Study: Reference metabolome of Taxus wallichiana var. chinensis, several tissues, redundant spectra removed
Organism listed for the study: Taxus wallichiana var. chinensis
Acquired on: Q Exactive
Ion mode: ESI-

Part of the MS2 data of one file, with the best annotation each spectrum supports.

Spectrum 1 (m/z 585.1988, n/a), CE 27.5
strong (>30%): 245.082 [C14H13O4-] 289.072 [C15H13O6-] 423.146 [C24H23O7- loss of C6H10O5]
medium (5-30%): 59.014 [C2H3O2-] 96.960 109.029 [C6H5O2-] 123.045 [C7H7O2-] 125.024 [C6H5O3-] 151.040 [C8H7O3-] 179.034 [C9H7O4-] 203.071 [C12H11O3-] 205.051 [C11H9O4-] 451.126 [C21H23O11- loss of C9H10O] 585.200 [precursor]
Call: C30H33O12-; most likely C30H34O12 as [M-H]-. No structure assigned.

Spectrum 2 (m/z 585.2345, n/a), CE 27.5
strong (>30%): 121.030 [C7H5O2-]
medium (5-30%): 59.014 [C2H3O2-] 147.045 [C9H7O2-] 186.115 319.155 [C18H23O5-] 329.820 525.214 [C29H33O9- loss of C2H4O2] 571.611
Call: Composition C31H37O11-; not identified further.

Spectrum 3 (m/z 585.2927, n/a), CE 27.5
strong (>30%): 59.014 [C2H3O2-]
medium (5-30%): 71.014 [C3H3O2-] 73.029 [C3H5O2-] 85.029 [C4H5O2-] 88.988 [C2HO4-] 89.024 [C3H5O3-] 101.024 [C4H5O3-] 113.024 [C5H5O3-] 425.181 [C21H29O9- loss of C8H16O3] 481.282 [C26H41O8- loss of C3H4O4] 541.302 [C28H45O10- loss of CO2]
Call: C29H45O12-; most likely C29H46O12 as [M-H]-. No structure assigned. Likely class: Prenol lipids.

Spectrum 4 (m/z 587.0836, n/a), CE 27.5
strong (>30%): 285.041 [C15H9O6-]
medium (5-30%): 151.004 301.035 [C15H9O7-]
Call: Composition C30H19O13-; not identified further.

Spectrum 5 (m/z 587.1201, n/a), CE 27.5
strong (>30%): 301.035 [C15H9O7-] 587.121 [precursor]
medium (5-30%): 121.030 [C7H5O2-] 125.024 [C6H5O3-] 149.024 [C8H5O3-] 151.003 165.019 [C8H5O4-] 257.045 [C14H9O5-] 273.042 [C14H9O6-] 315.051 [C16H11O7-] 341.031 [C17H9O8-] 447.073 [C24H15O9- loss of C7H8O3] 451.066 569.108
Call: C31H23O12-; most likely C31H24O12 as [M-H]-. No structure assigned.

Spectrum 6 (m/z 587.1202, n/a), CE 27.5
strong (>30%): 121.030 [C7H5O2-] 164.012 165.019 [C8H5O4-] 315.051 [C16H11O7-] 543.130 [C30H23O10- loss of CO2] 587.120 [precursor]
medium (5-30%): 125.024 [C6H5O3-] 193.014 [C9H5O5-] 257.046 [C14H9O5-] 271.026 271.062 [C15H11O5-] 283.025 300.027 [C15H8O7-•] 451.066 [C23H15O10- loss of C8H8O2]
Call: C31H23O12-; most likely C31H24O12 as [M-H]-. No structure assigned.

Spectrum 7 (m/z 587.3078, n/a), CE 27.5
strong (>30%): 59.014 [C2H3O2-] 201.113 [C10H17O4-]
medium (5-30%): 87.045 [C4H7O2-] 97.066 [C6H9O-] 141.092 [C8H13O2-]
Call: The ion is best explained as C29H47O12-.

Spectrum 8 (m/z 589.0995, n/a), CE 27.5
strong (>30%): 125.025 [C6H5O3-] 161.024 [C9H5O3-] 243.030 [C13H7O5-] 301.035 [C15H9O7-] 437.052 [C22H13O10- loss of C8H8O3] 589.098 [precursor]
medium (5-30%): 96.129 137.024 [C7H5O3-] 151.004 227.033 283.025 285.040 287.057 [C15H11O6-] 463.068 [C24H15O10- loss of C6H6O3]
Call: C30H21O13-; most likely C30H22O13 as [M-H]-. No structure assigned.

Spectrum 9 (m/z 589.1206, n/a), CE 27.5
strong (>30%): 133.014 [C4H5O5-] 163.040 [C9H7O3-] 193.051 [C10H9O4-]
medium (5-30%): 71.014 [C3H3O2-] 115.004 [C4H3O4-] 119.050 [C8H7O-] 134.037 [C8H6O2-•] 279.051 [C13H11O7-]
weak (<5%): 309.064
Call: Ion C27H25O15-; neutral C27H26O15, RDBE 15; structure open.

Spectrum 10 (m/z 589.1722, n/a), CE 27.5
strong (>30%): 123.045 [C7H7O2-] 164.012 179.035 [C9H7O4-] 303.088 [C16H15O6-] 589.173 [precursor]
medium (5-30%): 109.030 [C6H5O2-] 122.037 [C7H6O2-•] 139.040 [C7H7O3-] 151.040 [C8H7O3-] 163.004 178.027 [C9H6O4-•] 285.077 [C16H13O5-] 435.108 [C24H19O8- loss of C8H10O3] 557.146 [C31H25O10- loss of CH4O]
Call: Composition C32H29O11-; not identified further.

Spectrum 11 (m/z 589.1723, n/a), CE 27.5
strong (>30%): 109.030 [C6H5O2-] 123.045 [C7H7O2-] 151.040 [C8H7O3-] 164.012 179.035 [C9H7O4-] 289.072 [C15H13O6-] 303.088 [C16H15O6-] 589.172 [precursor]
medium (5-30%): 139.040 [C7H7O3-] 165.020 [C8H5O4-] 167.035 [C8H7O4-] 178.027 [C9H6O4-•] 203.072 [C12H11O3-] 245.082 [C14H13O4-]
Call: C32H29O11-; most likely C32H30O11 as [M-H]-. No structure assigned.

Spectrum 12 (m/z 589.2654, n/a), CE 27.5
strong (>30%): 241.098 [C14H13N2O2-] 269.130 [C16H17N2O2-] 589.268 [precursor]
medium (5-30%): 122.061 [C7H8NO-] 167.035 [C8H7O4-] 226.124 [C15H16NO-] 227.083 [C13H11N2O2-] 242.106 [C14H14N2O2-•] 245.129 [C14H17N2O2-] 255.114 [C15H15N2O2-] 275.141 [C15H19N2O3-] 289.073 313.120 [C17H17N2O4-]
weak (<5%): 270.137 [C16H18N2O2-•]
Call: C32H37N4O7-; most likely C32H38N4O7 as [M-H]-. No structure assigned.

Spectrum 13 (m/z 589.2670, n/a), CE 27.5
strong (>30%): 121.029 [C7H5O2-] 241.099 [C14H13N2O2-] 269.130 [C16H17N2O2-] 589.269 [precursor]
medium (5-30%): 59.014 [C2H3O2-] 122.061 [C7H8NO-] 226.123 [C15H16NO-] 227.083 [C13H11N2O2-] 242.106 [C14H14N2O2-•] 245.130 [C14H17N2O2-] 255.113 [C15H15N2O2-] 275.140 [C15H19N2O3-] 313.121 [C17H17N2O4-] 547.254
Call: C32H37N4O7-; most likely C32H38N4O7 as [M-H]-. No structure assigned.

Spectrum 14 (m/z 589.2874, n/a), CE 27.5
strong (>30%): 59.014 [C2H3O2-] 89.024 [C3H5O3-] 179.056 [C6H11O6-] 367.213 [C20H31O6-]
medium (5-30%): 71.014 [C3H3O2-] 88.988 [C2HO4-] 101.024 [C4H5O3-] 113.025 [C5H5O3-] 119.035 [C4H7O4-] 125.024 [C6H5O3-] 215.071 [C13H11O3-] 243.066 [C14H11O4-] 349.203 [C20H29O5-] 589.291 [precursor]
Call: Composition C28H45O13-; not identified further.

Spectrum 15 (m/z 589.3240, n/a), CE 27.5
strong (>30%): 101.024 [C4H5O3-] 529.302 [C27H45O10- loss of C2H4O2]
medium (5-30%): 59.014 [C2H3O2-] 71.014 [C3H3O2-] 73.029 [C3H5O2-] 83.014 [C4H3O2-] 85.029 [C4H5O2-] 89.024 [C3H5O3-] 99.009 [C4H3O3-] 113.025 [C5H5O3-] 121.029 [C7H5O2-] 161.045 [C6H9O5-] 383.244 [C21H35O6-] 589.327 [precursor]
Call: Composition C29H49O12-; not identified further.

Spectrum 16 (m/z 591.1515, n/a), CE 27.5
strong (>30%): 109.029 [C6H5O2-] 137.024 [C7H5O3-] 149.024 [C8H5O3-] 151.040 [C8H7O3-] 203.072 [C12H11O3-] 215.071 [C13H11O3-] 245.082 [C14H13O4-] 289.072 [C15H13O6-] 301.071 [C16H13O6-] 439.105 [C23H19O9- loss of C8H8O3] 591.151 [precursor]
medium (5-30%): 123.045 [C7H7O2-] 125.025 [C6H5O3-] 205.051 [C11H9O4-]
Call: Composition C31H27O12-; not identified further.

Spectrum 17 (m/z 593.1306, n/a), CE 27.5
strong (>30%): 121.030 [C7H5O2-] 593.130 [precursor]
medium (5-30%): 59.014 [C2H3O2-] 209.046 [C10H9O5-]
weak (<5%): 549.102
Call: C30H25O13-; most likely C30H26O13 as [M-H]-. No structure assigned.
Candidates for C30H26O13 [M-H]-, with the chance of each: O=C(O)c1ccc(C(=O)OCCOC(=O)c2ccc(C(=O)OCCOC(=O)c3ccc(C(=O)OCCO)cc3)cc2)cc1 (0.29); other (0.71)

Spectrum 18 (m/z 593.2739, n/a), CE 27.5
strong (>30%): 78.959 [O3P-] 152.996 [C3H6O5P-] 277.217 [C18H29O2-] 593.274 [precursor]
medium (5-30%): 96.969 [H2O4P-] 223.001 [C6H8O7P-] 241.012 [C6H10O8P-]
weak (<5%): 315.049 [C9H16O10P-]
Call: [M-H]- of LPI 18:3, C27H47O12P (rule-based lipid annotation). Double-bond position and branching are not determined.

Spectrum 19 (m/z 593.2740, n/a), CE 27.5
strong (>30%): 152.996 [C3H6O5P-] 277.217 [C18H29O2-] 593.274 [precursor]
medium (5-30%): 78.959 [O3P-] 96.969 [H2O4P-] 223.001 [C6H8O7P-] 241.012 [C6H10O8P-] 315.048 [C9H16O10P-]
weak (<5%): 171.006 [C3H8O6P-]
Call: lysophosphatidylinositol; LPI 18:3; C27H47O12P; [M-H]-. Double-bond position and branching are not determined.

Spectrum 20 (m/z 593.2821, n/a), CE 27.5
strong (>30%): 59.014 [C2H3O2-] 71.014 [C3H3O2-] 89.024 [C3H5O3-] 101.024 [C4H5O3-] 284.033 [C15H8O6-•] 285.040 [C15H9O6-] 533.261 [C25H41O12- loss of C2H4O2]
medium (5-30%): 113.024 [C5H5O3-] 119.035 [C4H7O4-] 125.024 [C6H5O3-] 179.056 [C6H11O6-] 255.029 431.230 [C21H35O9- loss of C6H10O5] 593.285 [precursor]
Call: Composition C27H45O14-; not identified further.

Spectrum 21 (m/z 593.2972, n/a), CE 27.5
strong (>30%): 59.014 [C2H3O2-]
medium (5-30%): 373.201 489.249 [C27H37O8- loss of C4H8O3]
Call: Composition C31H45O11-; not identified further.
Candidates, with the chance of each: COC1C(O)C(C)OC(OC2CC3CCC4C(CCC5(C)C(C6=CC(=O)OC6)CCC45O)C3(O)C(OC(C)=O)C2)C1O as [M-H]- (0.30); CCC1CCCC(O)C(C)C(=O)C2=CC3C(C=CC4CC(OC5OC(C)C(O)C(O)C5O)CC43)C2CC(=O)O1 as [M+HCOO]- (0.07); other (0.63)

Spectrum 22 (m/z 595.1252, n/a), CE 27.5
strong (>30%): 595.126 [precursor]
medium (5-30%): 147.045 [C9H7O2-] 388.059 [C22H12O7-•] 389.069 403.083 [C23H15O7- loss of C10H8O4] 415.046 519.073 520.081 [C30H16O9-•] 534.059 547.068 548.075 [C31H16O10-•] 549.083 [C31H17O10- loss of C2H6O] 563.099 [C32H19O10- loss of CH4O]
weak (<5%): 491.078 [C29H15O8- loss of C4H8O3]
Call: C33H23O11-; most likely C33H24O11 as [M-H]-. No structure assigned.

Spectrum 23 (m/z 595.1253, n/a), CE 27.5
strong (>30%): 389.068 [C22H13O7-] 415.046 595.126 [precursor]
medium (5-30%): 345.077 [C21H13O5-] 374.042 388.059 [C22H12O7-•] 520.081 [C30H16O9-•] 548.075 [C31H16O10-•] 563.096
weak (<5%): 300.027 371.055 403.082 [C23H15O7- loss of C10H8O4] 547.065 549.088
Call: C33H23O11-; most likely C33H24O11 as [M-H]-. No structure assigned.

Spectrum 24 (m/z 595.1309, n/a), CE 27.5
strong (>30%): 96.960 300.028 [C15H8O7-•] 595.131 [precursor]
medium (5-30%): 96.969 151.004 178.998 255.030 271.024 301.035 [C15H9O7-]
Call: C26H27O16-; most likely C26H28O16 as [M-H]-. No structure assigned. Likely class: Flavonoids.
Candidates for C26H28O16 [M-H]-, with the chance of each: Quercetin 3-sambubioside, O=c1c(OC2OC(CO)C(O)C(O)C2OC2OCC(O)C(O)C2O)c(-c2ccc(O)c(O)c2)oc2cc(O)cc(O)c12 (0.13); other (0.87)

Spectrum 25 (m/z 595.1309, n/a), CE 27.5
strong (>30%): 300.028 [C15H8O7-•] 595.131 [precursor]
medium (5-30%): 151.004 178.998 255.030 271.025 301.036 [C15H9O7-]
Call: C26H27O16-; most likely C26H28O16 as [M-H]-. No structure assigned. Likely class: Flavonoids.
Candidates for C26H28O16 [M-H]-, with the chance of each: Quercetin 3-sambubioside, O=c1c(OC2OC(CO)C(O)C(O)C2OC2OCC(O)C(O)C2O)c(-c2ccc(O)c(O)c2)oc2cc(O)cc(O)c12 (0.14); other (0.86)

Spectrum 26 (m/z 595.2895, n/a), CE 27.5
strong (>30%): 152.996 [C3H6O5P-] 279.233 [C18H31O2-] 595.289 [precursor]
medium (5-30%): 78.959 [O3P-] 96.969 [H2O4P-] 223.002 [C6H8O7P-] 241.012 [C6H10O8P-] 315.048 [C9H16O10P-]
Call: LPI 18:2, C27H49O12P, [M-H]-; lysophosphatidylinositol by its class-specific fragments. The chain is known only by its carbons and double bonds.

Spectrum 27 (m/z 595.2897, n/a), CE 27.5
strong (>30%): 152.996 [C3H6O5P-] 241.012 [C6H10O8P-] 279.233 [C18H31O2-] 595.290 [precursor]
medium (5-30%): 78.959 [O3P-] 96.969 [H2O4P-]
Call: Lipid: LPI 18:2 (C27H49O12P, [M-H]-). Double-bond position and branching are not determined.

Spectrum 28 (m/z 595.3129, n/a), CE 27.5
strong (>30%): 59.014 [C2H3O2-]
Call: Composition C31H47O11-; not identified further.

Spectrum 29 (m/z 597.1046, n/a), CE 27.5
strong (>30%): 597.105 [precursor]
medium (5-30%): 149.024 [C8H5O3-] 389.067 [C22H13O7-] 550.052 551.062 565.076 582.085
weak (<5%): 59.014 [C2H3O2-] 147.045 [C9H7O2-] 148.016 192.006 415.043 430.068 569.112
Call: C32H21O12-; most likely C32H22O12 as [M-H]-. No structure assigned.

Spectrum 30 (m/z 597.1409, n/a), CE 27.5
strong (>30%): 124.016 [C6H4O3-•] 139.040 [C7H7O3-] 281.046 [C16H9O5-] 410.043 425.067 [C25H13O7- loss of C8H12O4] 457.093 [C26H17O8- loss of C7H8O3] 597.141 [precursor]
medium (5-30%): 165.020 [C8H5O4-] 181.050 [C9H9O4-] 266.022 293.009
Call: C33H25O11-; most likely C33H26O11 as [M-H]-. No structure assigned.
